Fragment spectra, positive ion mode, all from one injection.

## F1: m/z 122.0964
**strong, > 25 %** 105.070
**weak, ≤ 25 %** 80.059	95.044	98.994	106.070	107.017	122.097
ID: Composition C8H12N+; not identified further. Confidence 1.00. Eluted at 4.4 min.
Peak formulas, by exact mass: 105.070 C8H9+ loss of NH3; 122.097 precursor

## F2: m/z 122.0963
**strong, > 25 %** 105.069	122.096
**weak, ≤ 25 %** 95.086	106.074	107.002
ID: Composition C8H12N+; not identified further. Confidence 1.00. Eluted at 5.0 min.
Peak formulas, by exact mass: 95.086 C7H11+ loss of HCN; 105.069 C8H9+ loss of NH3; 122.096 precursor

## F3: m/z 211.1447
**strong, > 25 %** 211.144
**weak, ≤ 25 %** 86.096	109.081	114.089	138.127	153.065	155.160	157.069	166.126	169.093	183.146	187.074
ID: C11H19N2O2+; most likely C11H18N2O2 as [M+H]+. No structure assigned. Confidence 0.95. Eluted at 5.2 min.
Candidates for C11H18N2O2 [M+H]+, with the chance of each: Cyclo(proline-leucine), CC(C)CC1NC(=O)C2CCCN2C1=O, p=45%; CCCCC1NC(=O)C2CCCN2C1=O, p=7%; not listed, p=48%
Peak formulas, by exact mass: 86.096 C5H12N+; 114.089 C6H12NO+ loss of C5H7NO; 138.127 C9H16N+ loss of C2H3NO2; 153.065 C7H9N2O2+ loss of C4H10; 211.144 precursor

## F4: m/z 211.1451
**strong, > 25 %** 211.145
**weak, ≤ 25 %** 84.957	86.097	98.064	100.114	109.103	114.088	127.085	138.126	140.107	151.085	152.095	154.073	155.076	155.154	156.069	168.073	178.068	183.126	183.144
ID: Cyclo(proline-leucine), CC(C)CC1NC(=O)C2CCCN2C1=O or a close isomer (C11H18N2O2, [M+H]+). Confidence 0.95. Eluted at 5.3 min.
Candidates for C11H18N2O2 [M+H]+, with the chance of each: Cyclo(proline-leucine), CC(C)CC1NC(=O)C2CCCN2C1=O, p=44%; not listed, p=56%
Peak formulas, by exact mass: 86.097 C5H12N+; 127.085 C6H11N2O+ loss of C5H8O; 138.126 C9H16N+ loss of C2H3NO2; 140.107 C8H14NO+ loss of C3H5NO; 151.085 C8H11N2O+ loss of C3H8O; 155.154 C9H19N2+ loss of C2O2; 211.145 precursor

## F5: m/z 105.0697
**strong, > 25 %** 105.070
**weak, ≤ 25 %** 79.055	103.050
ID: Composition C8H9+; not identified further. Confidence 1.00. Eluted at 5.5 min.
Candidates for C8H10O [M+H-H2O]+, with the chance of each: 1-Phenylethanol, CC(O)c1ccccc1, p=29%; 1-ethenylcyclohexa-2,4-dien-1-ol, C=CC1(O)C=CC=CC1, p=4%; not listed, p=67%
Peak formulas, by exact mass: 79.055 C6H7+ loss of C2H2; 105.070 precursor

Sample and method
Mass spectrometer: maXis 4G
Study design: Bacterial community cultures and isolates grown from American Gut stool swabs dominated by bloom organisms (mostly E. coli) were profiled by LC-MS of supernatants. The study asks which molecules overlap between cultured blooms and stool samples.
Run type: blank
Dataset: AMG Bloom Attack
